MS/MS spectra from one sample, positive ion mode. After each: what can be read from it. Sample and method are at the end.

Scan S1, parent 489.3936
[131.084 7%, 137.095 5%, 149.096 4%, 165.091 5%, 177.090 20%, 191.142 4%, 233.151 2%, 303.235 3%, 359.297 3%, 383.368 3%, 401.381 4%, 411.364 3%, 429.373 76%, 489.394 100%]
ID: The ion is C31H53O4+. Confidence 0.98. RT = 5.7 min.
Peak formulas, by exact mass: 489.394 = C31H53O4+ precursor | 429.373 = C29H49O2+ | 191.142 = C13H19O+ | 177.090 = C11H13O2+ | 165.091 = C10H13O2+ | 149.096 = C10H13O+ | 137.095 = C9H13O+ | 131.084 = C10H11+

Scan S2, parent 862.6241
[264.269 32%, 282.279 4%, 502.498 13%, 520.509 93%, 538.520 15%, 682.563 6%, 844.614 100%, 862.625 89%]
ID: Lipid Hex2Cer 18:1;O2/16:0 (C46H87NO13, [M+H]+), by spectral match. Double-bond positions are not determined. RT = 5.9 min.
Peak formulas, by exact mass: 862.625 = C46H88NO13+ precursor | 844.614 = C46H86NO12+ | 682.563 = C40H76NO7+ | 538.520 = C34H68NO3+ | 520.509 = C34H66NO2+ | 502.498 = C34H64NO+ | 282.279 = C18H36NO+ | 264.269 = C18H34N+

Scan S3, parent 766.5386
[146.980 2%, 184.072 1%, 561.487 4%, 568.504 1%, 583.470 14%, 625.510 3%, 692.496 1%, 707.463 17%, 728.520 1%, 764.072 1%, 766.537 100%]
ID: Ion C41H78NNaO8P+, likely [M+Na]+ of C41H78NO8P; structure open. Class: Glycerophospholipids. Confidence 0.98. RT = 6.0 min.
Peak formulas, by exact mass: 766.537 = C41H78NNaO8P+ precursor | 707.463 = C38H69NaO8P+

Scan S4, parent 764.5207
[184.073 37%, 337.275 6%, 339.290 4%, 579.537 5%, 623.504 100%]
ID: The ion is C43H75NO8P+. Class: Glycerophospholipids. Confidence 0.99. RT = 6.1 min.
Peak formulas, by exact mass: 623.504 = C41H67O4+ | 339.290 = C21H39O3+ | 337.275 = C21H37O3+ | 184.073 = C5H15NO4P+

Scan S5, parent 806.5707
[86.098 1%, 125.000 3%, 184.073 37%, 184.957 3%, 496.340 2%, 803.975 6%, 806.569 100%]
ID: Level 3: PC 38:6 | C46H80NO8P | [M+H]+. RT = 6.2 min.
Peak formulas, by exact mass: 806.569 = C46H81NO8P+ precursor | 184.073 = C5H15NO4P+ | 125.000 = C2H6O4P+

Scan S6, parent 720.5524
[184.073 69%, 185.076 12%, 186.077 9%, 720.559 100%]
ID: Fragments are those of a phosphatidylcholine. Mass fits PC 31:0, C39H78NO8P, as [M+H]+. Sum composition; the individual chains are not resolved. RT = 6.2 min.
Peak formulas, by exact mass: 720.559 = C39H79NO8P+ precursor | 184.073 = C5H15NO4P+

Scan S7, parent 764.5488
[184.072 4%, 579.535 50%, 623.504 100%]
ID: Ion C40H79NO10P+, likely [M+H]+ of C40H78NO10P; structure open. Confidence 0.97. RT = 6.3 min.
Peak formulas, by exact mass: 579.535 = C37H71O4+

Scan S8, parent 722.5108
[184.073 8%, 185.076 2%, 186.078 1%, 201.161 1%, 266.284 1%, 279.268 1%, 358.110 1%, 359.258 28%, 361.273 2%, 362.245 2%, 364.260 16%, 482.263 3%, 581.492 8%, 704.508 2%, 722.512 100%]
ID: The ion is C41H73NO7P+. Confidence 1.00. RT = 6.4 min.
Peak formulas, by exact mass: 722.512 = C41H73NO7P+ precursor | 581.492 = C39H65O3+ | 482.263 = C25H41NO6P+ | 361.273 = C23H37O3+ | 359.258 = C23H35O3+ | 266.284 = C18H36N+ | 184.073 = C5H15NO4P+

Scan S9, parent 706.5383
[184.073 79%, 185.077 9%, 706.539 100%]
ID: Ion C38H77NO8P+, likely [M+H]+ of C38H76NO8P; structure open. Class: Glycerophospholipids. Confidence 1.00. RT = 6.4 min.
Peak formulas, by exact mass: 706.539 = C38H77NO8P+ precursor | 184.073 = C5H15NO4P+

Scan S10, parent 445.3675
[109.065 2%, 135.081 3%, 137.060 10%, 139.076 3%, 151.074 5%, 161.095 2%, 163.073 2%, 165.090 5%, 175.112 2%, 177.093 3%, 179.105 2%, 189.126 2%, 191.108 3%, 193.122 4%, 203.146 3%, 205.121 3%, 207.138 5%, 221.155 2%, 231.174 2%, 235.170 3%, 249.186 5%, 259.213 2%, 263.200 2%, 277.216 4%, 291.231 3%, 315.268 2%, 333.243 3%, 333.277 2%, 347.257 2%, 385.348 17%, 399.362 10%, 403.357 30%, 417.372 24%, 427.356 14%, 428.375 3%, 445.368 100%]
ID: The ion is C29H49O3+. Confidence 0.97. RT = 6.4 min.
Peak formulas, by exact mass: 445.368 = C29H49O3+ precursor | 427.356 = C29H47O2+ | 417.372 = C28H49O2+ | 403.357 = C27H47O2+ | 399.362 = C28H47O+ | 385.348 = C27H45O+ | 347.257 = C22H35O3+ | 333.277 = C22H37O2+ | 333.243 = C21H33O3+ | 315.268 = C22H35O+ | 291.231 = C19H31O2+ | 277.216 = C18H29O2+ | 263.200 = C17H27O2+ | 235.170 = C15H23O2+ | 231.174 = C16H23O+ | 207.138 = C13H19O2+ | 205.121 = C13H17O2+ | 193.122 = C12H17O2+ | 189.126 = C13H17O+ | 179.105 = C11H15O2+ | 175.112 = C12H15O+ | 165.090 = C10H13O2+ | 161.095 = C11H13O+ | 151.074 = C9H11O2+ | 139.076 = C8H11O2+ | 137.060 = C8H9O2+ | 135.081 = C9H11O+ | 109.065 = C7H9O+

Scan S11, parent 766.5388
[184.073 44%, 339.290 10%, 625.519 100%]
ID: The ion is C43H77NO8P+. Confidence 1.00. RT = 6.5 min.
Peak formulas, by exact mass: 625.519 = C41H69O4+ | 339.290 = C21H39O3+ | 184.073 = C5H15NO4P+

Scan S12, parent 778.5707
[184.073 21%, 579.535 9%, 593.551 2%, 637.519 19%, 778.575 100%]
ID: Precursor ion composition C45H81NO7P+; no structure assigned. RT = 6.5 min.
Peak formulas, by exact mass: 778.575 = C45H81NO7P+ precursor | 593.551 = C38H73O4+ | 579.535 = C37H71O4+ | 184.073 = C5H15NO4P+

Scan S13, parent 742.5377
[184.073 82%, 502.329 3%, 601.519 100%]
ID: The ion is C41H77NO8P+. Confidence 0.98. RT = 6.6 min.
Peak formulas, by exact mass: 601.519 = C39H69O4+ | 184.073 = C5H15NO4P+

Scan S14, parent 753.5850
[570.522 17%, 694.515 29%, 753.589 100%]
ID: [M+Na]+ of SM 36:1;O2, C41H83N2O6P. Confidence 0.95. RT = 6.6 min.
Peak formulas, by exact mass: 753.589 = C41H83N2NaO6P+ precursor | 694.515 = C38H74NNaO6P+

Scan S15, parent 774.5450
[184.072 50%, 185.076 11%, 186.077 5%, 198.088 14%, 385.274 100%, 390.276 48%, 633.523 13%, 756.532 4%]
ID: The ion is C45H77NO7P+. Class: Glycerophospholipids. Confidence 1.00. RT = 6.7 min.
Peak formulas, by exact mass: 633.523 = C43H69O3+ | 385.274 = C25H37O3+ | 198.088 = C6H17NO4P+ | 184.072 = C5H15NO4P+

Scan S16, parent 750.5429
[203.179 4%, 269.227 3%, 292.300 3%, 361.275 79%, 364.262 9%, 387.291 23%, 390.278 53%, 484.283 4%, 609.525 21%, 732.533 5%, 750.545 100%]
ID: Ion C43H77NO7P+, likely [M+H]+ of C43H76NO7P; structure open. Confidence 0.99. RT = 6.8 min.
Peak formulas, by exact mass: 750.545 = C43H77NO7P+ precursor | 732.533 = C43H75NO6P+ | 609.525 = C41H69O3+ | 484.283 = C25H43NO6P+ | 292.300 = C20H38N+ | 203.179 = C15H23+

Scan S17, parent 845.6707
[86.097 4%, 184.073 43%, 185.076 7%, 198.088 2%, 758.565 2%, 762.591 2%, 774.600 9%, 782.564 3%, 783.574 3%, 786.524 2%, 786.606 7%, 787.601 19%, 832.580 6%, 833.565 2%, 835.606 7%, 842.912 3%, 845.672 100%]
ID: No annotation. RT = 6.9 min

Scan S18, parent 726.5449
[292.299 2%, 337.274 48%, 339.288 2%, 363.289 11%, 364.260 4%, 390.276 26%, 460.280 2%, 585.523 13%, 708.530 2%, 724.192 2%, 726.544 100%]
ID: [M+H]+ of PE O-36:4, C41H76NO7P. Confidence 0.97. RT = 6.9 min.
Peak formulas, by exact mass: 726.544 = C41H77NO7P+ precursor | 708.530 = C41H75NO6P+ | 585.523 = C39H69O3+ | 364.260 = C18H39NO4P+ | 363.289 = C23H39O3+ | 337.274 = C21H37O3+

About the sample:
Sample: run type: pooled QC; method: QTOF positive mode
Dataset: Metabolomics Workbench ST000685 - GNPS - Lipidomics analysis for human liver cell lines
Tags: Metabolomics Workbench, ST000685, MS analysis
Accession: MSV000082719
